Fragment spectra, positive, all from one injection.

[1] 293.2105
(293.211,1000) precursor / (275.200,74) C18H27O2+ loss of H2O / (247.205,36) C17H27O+ loss of CH2O2 / (229.195,32) C17H25+ loss of CH2O2 + H2O / (177.127,35) C12H17O+ / (165.127,44) C11H17O+ / (151.112,170) C10H15O+ / (149.096,32) C10H13O+ / (133.101,40) C10H13+ / (131.086,45) C10H11+ /
(123.117,46) C9H15+ / (121.101,52) C9H13+ / (119.085,37) C9H11+ / (109.101,104) C8H13+ / (107.085,86) C8H11+ / (105.070,42) C8H9+ / (95.085,187) C7H11+ / (95.049,62) C6H7O+ / (93.070,73) C7H9+ / (91.054,42) C7H7+ /
(81.070,209) C6H9+ / (79.054,63) C6H7+
ID: The ion is C18H29O3+. (p = 1.00). tR 13.2 min.

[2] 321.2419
(321.242,425) precursor / (275.200,1000) C18H27O2+ loss of C2H6O / (257.190,188) C18H25O+ loss of C2H8O2 / (247.205,122) C17H27O+ loss of C3H6O2 / (163.112,161) C11H15O+ / (151.112,220) C10H15O+ / (149.096,122) C10H13O+ / (147.117,122) C11H15+ / (145.101,149) C11H13+ / (133.101,198) C10H13+ /
(131.086,146) C10H11+ / (121.101,113) C9H13+ / (119.086,189) C9H11+ / (109.101,137) C8H13+ / (109.065,124) C7H9O+ / (107.085,310) C8H11+ / (105.070,247) C8H9+ / (95.085,267) C7H11+ / (93.070,243) C7H9+ / (91.054,173) C7H7+ /
(81.070,257) C6H9+ / (79.054,179) C6H7+
ID: The ion is C20H33O3+. (p = 1.00). tR 13.2 min.

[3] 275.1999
(275.200,1000) precursor / (257.190,167) C18H25O+ loss of H2O / (173.132,65) C13H17+ / (163.112,239) C11H15O+ / (161.133,66) C12H17+ / (159.117,96) C12H15+ / (149.096,86) C10H13O+ / (147.117,226) C11H15+ / (145.101,165) C11H13+ / (133.101,296) C10H13+ /
(131.086,131) C10H11+ / (121.101,75) C9H13+ / (121.065,142) C8H9O+ / (119.086,249) C9H11+ / (117.070,78) C9H9+ / (107.085,161) C8H11+ / (105.070,375) C8H9+ / (95.085,139) C7H11+ / (93.070,156) C7H9+ / (91.054,248) C7H7+ /
(81.070,147) C6H9+ / (79.054,144) C6H7+
ID: The ion is C18H27O2+. (p = 1.00) Possibly an in-source product of scan 2. tR 13.2 min.

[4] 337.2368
(337.237,351) precursor / (291.195,1000) C18H27O3+ loss of C2H6O / (273.184,445) C18H25O2+ loss of C2H8O2 / (263.200,232) C17H27O2+ loss of C3H6O2 / (245.190,179) C17H25O+ loss of C3H8O3 / (151.112,509) C10H15O+ / (135.117,189) C10H15+ / (133.101,647) C10H13+ / (131.085,185) C10H11+ / (123.117,182) C9H15+ /
(123.080,186) C8H11O+ / (121.101,247) C9H13+ / (119.085,256) C9H11+ / (109.101,491) C8H13+ / (107.085,465) C8H11+ / (105.070,376) C8H9+ / (95.086,548) C7H11+ / (93.070,552) C7H9+ / (91.054,320) C7H7+ / (83.086,186) C6H11+ /
(81.070,715) C6H9+ / (79.054,408) C6H7+
ID: The ion is C20H33O4+. (p = 1.00). tR 13.2 min.

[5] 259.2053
(259.206,1000) precursor / (241.195,418) C18H25+ loss of H2O / (199.148,186) C15H19+ loss of C3H8O / (185.132,246) C14H17+ loss of C4H10O / (175.148,136) C13H19+ loss of C5H8O / (173.132,358) C13H17+ loss of C5H10O / (171.117,273) C13H15+ loss of C5H12O / (161.133,233) C12H17+ loss of C6H10O / (159.117,625) C12H15+ / (157.102,202) C12H13+ /
(147.117,250) C11H15+ / (145.101,485) C11H13+ / (143.086,177) C11H11+ / (133.101,361) C10H13+ / (131.086,385) C10H11+ / (129.070,126) C10H9+ / (119.085,455) C9H11+ / (117.070,350) C9H9+ / (105.070,616) C8H9+ / (95.086,126) C7H11+ /
(91.054,225) C7H7+ / (81.070,140) C6H9+
ID: The ion is C18H27O+. (p = 1.00). tR 13.2 min.

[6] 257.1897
(257.190,1000) precursor / (239.180,156) C18H23+ loss of H2O / (229.195,112) C17H25+ loss of CO / (212.129,81) / (197.132,78) C15H17+ loss of C3H8O / (183.117,103) C14H15+ loss of C4H10O / (173.132,77) C13H17+ loss of C5H8O / (171.117,91) C13H15+ loss of C5H10O / (159.117,198) C12H15+ loss of C6H10O / (157.101,99) C12H13+ /
(147.117,95) C11H15+ / (145.101,415) C11H13+ / (143.086,97) C11H11+ / (133.101,91) C10H13+ / (131.086,209) C10H11+ / (121.101,73) C9H13+ / (119.085,102) C9H11+ / (117.070,119) C9H9+ / (105.070,113) C8H9+ / (95.086,116) C7H11+ /
(91.054,94) C7H7+ / (81.070,88) C6H9+
ID: The ion is C18H25O+. (p = 1.00). tR 13.3 min.

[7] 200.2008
(200.201,1000) precursor / (182.190,59) C12H24N+ loss of H2O / (176.959,35) / (154.086,15) / (148.977,151) / (146.961,34) / (130.966,57) / (130.086,32) / (128.950,31) / (111.117,24) C8H15+ loss of C4H11NO /
(98.097,37) C6H12N+ / (97.101,122) C7H13+ / (95.085,20) C7H11+ / (88.076,17) C4H10NO+ / (85.101,19) C6H13+ / (84.081,278) C5H10N+ / (83.086,182) C6H11+ / (81.070,26) C6H9+ / (74.097,17) C4H12N+ / (71.930,16) /
(71.086,30) C5H11+ / (70.065,193) C4H8N+
ID: Likely formula C12H25NO ([M+H]+, ion C12H26NO+). (p = 0.87). tR 13.3 min.

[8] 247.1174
(181.086,192) C10H13O3+ loss of CH6O3 / (159.116,21) / (145.050,21) / (127.039,73) C6H7O3+ / (124.087,75) / (121.101,26) / (109.028,25) / (107.086,30) / (99.044,24) / (97.028,399) C5H5O2+ /
(95.086,29) / (93.070,25) / (85.065,1000) C5H9O+ / (81.070,28)
ID: The ion is C11H19O6+. (p = 0.99). tR 13.3 min.

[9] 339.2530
(298.310,208) / (293.211,726) C18H29O3+ loss of C2H6O / (275.200,612) C18H27O2+ loss of C2H8O2 / (257.190,261) C18H25O+ loss of C2H10O3 / (247.205,340) C17H27O+ loss of C3H8O3 / (177.127,215) C12H17O+ / (151.112,330) C10H15O+ / (145.101,180) C11H13+ / (133.101,232) C10H13+ / (125.096,1000) C8H13O+ /
(123.080,192) C8H11O+ / (119.085,203) C9H11+ / (109.101,256) C8H13+ / (107.085,277) C8H11+ / (105.070,182) C8H9+ / (97.101,236) C7H13+ / (95.086,476) C7H11+ / (95.049,201) C6H7O+ / (93.070,343) C7H9+ / (91.054,238) C7H7+ /
(81.070,408) C6H9+ / (79.054,275) C6H7+
ID: Likely formula C20H34O4 ([M+H]+, ion C20H35O4+). (p = 0.87). tR 13.3 min.

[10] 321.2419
(321.242,381) precursor / (275.200,1000) C18H27O2+ loss of C2H6O / (257.190,268) C18H25O+ loss of C2H8O2 / (177.127,283) C12H17O+ / (151.112,344) C10H15O+ / (149.096,294) C10H13O+ / (145.101,223) C11H13+ / (137.096,219) C9H13O+ / (133.101,289) C10H13+ / (125.096,838) C8H13O+ /
(123.080,371) C8H11O+ / (119.086,277) C9H11+ / (107.086,478) C8H11+ / (107.049,215) C7H7O+ / (105.070,278) C8H9+ / (97.101,224) C7H13+ / (95.086,454) C7H11+ / (95.049,302) C6H7O+ / (93.070,371) C7H9+ / (91.054,327) C7H7+ /
(81.070,405) C6H9+ / (79.054,349) C6H7+
ID: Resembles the [M+H-2H2O]+ spectrum of FA 18:2;O3 (m/z 293.2111); the precursor differs by +C2H4. That gives C20H33O3+. Probably C2H4 more (chain two carbons longer, or two methyls); the site is not known. The scaffold is a hypothesis. tR 13.3 min.

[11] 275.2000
(275.200,1000) precursor / (257.190,204) C18H25O+ loss of H2O / (229.195,82) C17H25+ loss of CH2O2 / (177.127,88) C12H17O+ loss of C6H10O / (163.112,111) C11H15O+ / (159.117,91) C12H15+ / (149.096,78) C10H13O+ / (147.117,173) C11H15+ / (145.101,159) C11H13+ / (133.101,272) C10H13+ /
(131.086,133) C10H11+ / (121.101,86) C9H13+ / (121.065,85) C8H9O+ / (119.086,255) C9H11+ / (117.070,77) C9H9+ / (107.085,151) C8H11+ / (105.070,305) C8H9+ / (95.085,147) C7H11+ / (93.070,157) C7H9+ / (91.054,214) C7H7+ /
(81.070,155) C6H9+ / (79.054,164) C6H7+
ID: The ion is C18H27O2+. (p = 1.00). tR 13.3 min.

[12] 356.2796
(321.242,126) C20H33O3+ loss of H2O + NH3 / (293.211,90) C18H29O3+ loss of C2H9NO / (275.200,329) C18H27O2+ loss of C2H11NO2 / (257.190,106) C18H25O+ loss of C2H13NO3 / (177.127,127) C12H17O+ / (151.111,162) C10H15O+ / (137.096,101) C9H13O+ / (135.080,99) C9H11O+ / (133.101,123) C10H13+ / (125.096,1000) C8H13O+ /
(123.080,96) C8H11O+ / (121.101,106) C9H13+ / (119.085,144) C9H11+ / (109.101,172) C8H13+ / (107.085,141) C8H11+ / (107.049,95) C7H7O+ / (97.101,168) C7H13+ / (95.086,188) C7H11+ / (95.049,115) C6H7O+ / (93.070,138) C7H9+ /
(81.070,246) C6H9+ / (79.054,122) C6H7+
ID: The ion is C20H38NO4+. (p = 0.98). tR 13.3 min.

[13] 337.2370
(337.236,84) precursor / (291.195,1000) C18H27O3+ loss of C2H6O / (273.185,131) C18H25O2+ loss of C2H8O2 / (263.200,204) C17H27O2+ loss of C3H6O2 / (245.190,101) C17H25O+ loss of C3H8O3 / (193.122,155) C12H17O2+ / (179.107,792) C11H15O2+ / (165.091,254) C10H13O2+ / (133.101,135) C10H13+ / (125.096,82) C8H13O+ /
(123.044,99) C7H7O2+ / (109.101,196) C8H13+ / (109.028,83) C6H5O2+ / (107.085,155) C8H11+ / (105.070,98) C8H9+ / (99.080,80) C6H11O+ / (95.085,138) C7H11+ / (93.070,163) C7H9+ / (91.054,97) C7H7+ / (81.070,181) C6H9+ /
(79.054,142) C6H7+ / (71.086,89) C5H11+
ID: The ion is C20H33O4+. (p = 1.00). tR 13.4 min.

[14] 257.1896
(257.190,1000) precursor / (239.180,269) C18H23+ loss of H2O / (229.195,117) C17H25+ loss of CO / (212.128,106) / (197.132,150) C15H17+ loss of C3H8O / (185.133,232) C14H17+ loss of C4H8O / (183.117,177) C14H15+ loss of C4H10O / (173.133,130) C13H17+ loss of C5H8O / (171.117,213) C13H15+ loss of C5H10O / (169.101,141) C13H13+ loss of C5H12O /
(159.117,369) C12H15+ loss of C6H10O / (157.101,182) C12H13+ / (145.101,905) C11H13+ / (143.086,219) C11H11+ / (131.086,369) C10H11+ / (129.070,148) C10H9+ / (119.086,115) C9H11+ / (117.070,170) C9H9+ / (105.070,110) C8H9+ / (95.085,110) C7H11+ /
(91.054,93) C7H7+ / (81.070,138) C6H9+
ID: The ion is C18H25O+. (p = 1.00). tR 13.4 min.

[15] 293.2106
(293.210,691) precursor / (275.200,283) C18H27O2+ loss of H2O / (177.128,124) C12H17O+ / (159.117,82) C12H15+ / (151.112,1000) C10H15O+ / (133.101,124) C10H13+ / (131.085,80) C10H11+ / (125.096,77) C8H13O+ / (123.080,95) C8H11O+ / (121.101,100) C9H13+ /
(119.085,116) C9H11+ / (109.101,139) C8H13+ / (107.085,202) C8H11+ / (105.070,126) C8H9+ / (95.085,240) C7H11+ / (95.049,226) C6H7O+ / (93.070,164) C7H9+ / (91.054,125) C7H7+ / (81.070,219) C6H9+ / (81.034,122) C5H5O+ /
(79.054,165) C6H7+ / (71.086,87) C5H11+
ID: The ion is C18H29O3+. (p = 1.00). tR 13.5 min.

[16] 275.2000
(275.200,1000) precursor / (257.190,148) C18H25O+ loss of H2O / (161.133,71) C12H17+ / (159.117,100) C12H15+ / (149.096,160) C10H13O+ / (147.117,230) C11H15+ / (145.101,144) C11H13+ / (133.101,304) C10H13+ / (131.085,140) C10H11+ / (121.101,82) C9H13+ /
(119.086,314) C9H11+ / (117.070,81) C9H9+ / (109.101,101) C8H13+ / (107.086,164) C8H11+ / (107.049,88) C7H7O+ / (105.070,390) C8H9+ / (97.065,73) C6H9O+ / (95.086,122) C7H11+ / (93.070,182) C7H9+ / (91.054,254) C7H7+ /
(81.070,172) C6H9+ / (79.054,175) C6H7+
ID: The ion is C18H27O2+. Possibly formed in the source. (p = 1.00). tR 13.5 min.

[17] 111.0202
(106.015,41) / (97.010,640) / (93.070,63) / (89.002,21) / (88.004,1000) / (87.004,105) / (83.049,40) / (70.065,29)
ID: Unknown. tR 13.5 min.

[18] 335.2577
(335.257,1000) precursor / (275.201,81) C18H27O2+ loss of C3H8O / (261.222,90) C18H29O+ loss of C3H6O2 / (149.132,108) C11H17+ / (147.117,89) C11H15+ / (145.101,87) C11H13+ / (135.117,171) C10H15+ / (133.101,130) C10H13+ / (131.086,129) C10H11+ / (123.117,121) C9H15+ /
(123.080,97) C8H11O+ / (121.101,243) C9H13+ / (119.086,169) C9H11+ / (109.101,324) C8H13+ / (107.085,286) C8H11+ / (105.070,144) C8H9+ / (95.086,685) C7H11+ / (93.070,442) C7H9+ / (91.054,197) C7H7+ / (83.086,99) C6H11+ /
(81.070,676) C6H9+ / (79.054,363) C6H7+
ID: The ion is C21H35O3+. (p = 1.00). tR 13.6 min.

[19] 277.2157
(277.216,1000) precursor / (259.205,394) C18H27O+ loss of H2O / (249.221,266) C17H29O+ loss of CO / (241.195,325) C18H25+ loss of 2 H2O / (231.211,209) C17H27+ loss of CH2O2 / (179.143,211) C12H19O+ loss of C6H10O / (171.117,200) / (165.127,208) C11H17O+ / (161.132,252) C12H17+ / (135.117,235) C10H15+ /
(133.101,215) C10H13+ / (121.101,317) C9H13+ / (119.085,275) C9H11+ / (107.085,526) C8H11+ / (105.070,290) C8H9+ / (97.065,199) C6H9O+ / (95.085,502) C7H11+ / (95.049,203) C6H7O+ / (93.070,674) C7H9+ / (91.054,274) C7H7+ /
(81.070,603) C6H9+ / (79.054,481) C6H7+
ID: The ion is C18H29O2+. (p = 1.00). tR 13.6 min.

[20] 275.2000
(275.200,1000) precursor / (257.190,125) C18H25O+ loss of H2O / (173.133,56) C13H17+ / (161.132,58) C12H17+ / (159.117,111) C12H15+ / (149.096,114) C10H13O+ / (147.117,199) C11H15+ / (145.101,150) C11H13+ / (135.080,60) C9H11O+ / (133.101,325) C10H13+ /
(131.086,133) C10H11+ / (121.101,86) C9H13+ / (119.085,302) C9H11+ / (117.070,89) C9H9+ / (109.101,83) C8H13+ / (107.086,153) C8H11+ / (105.070,384) C8H9+ / (95.085,133) C7H11+ / (93.070,138) C7H9+ / (91.054,235) C7H7+ /
(81.070,148) C6H9+ / (79.054,162) C6H7+
ID: The ion is C18H27O2+. (p = 1.00). tR 13.6 min.

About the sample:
Organism: Solanum lycopersicum
Mass spectrometer: Q Exactive
Extract: methanol-water (1:1)
Time: 48h
Material: Seedling
Method: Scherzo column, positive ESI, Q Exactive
Data set: Tomato Endophyte Positive Mode
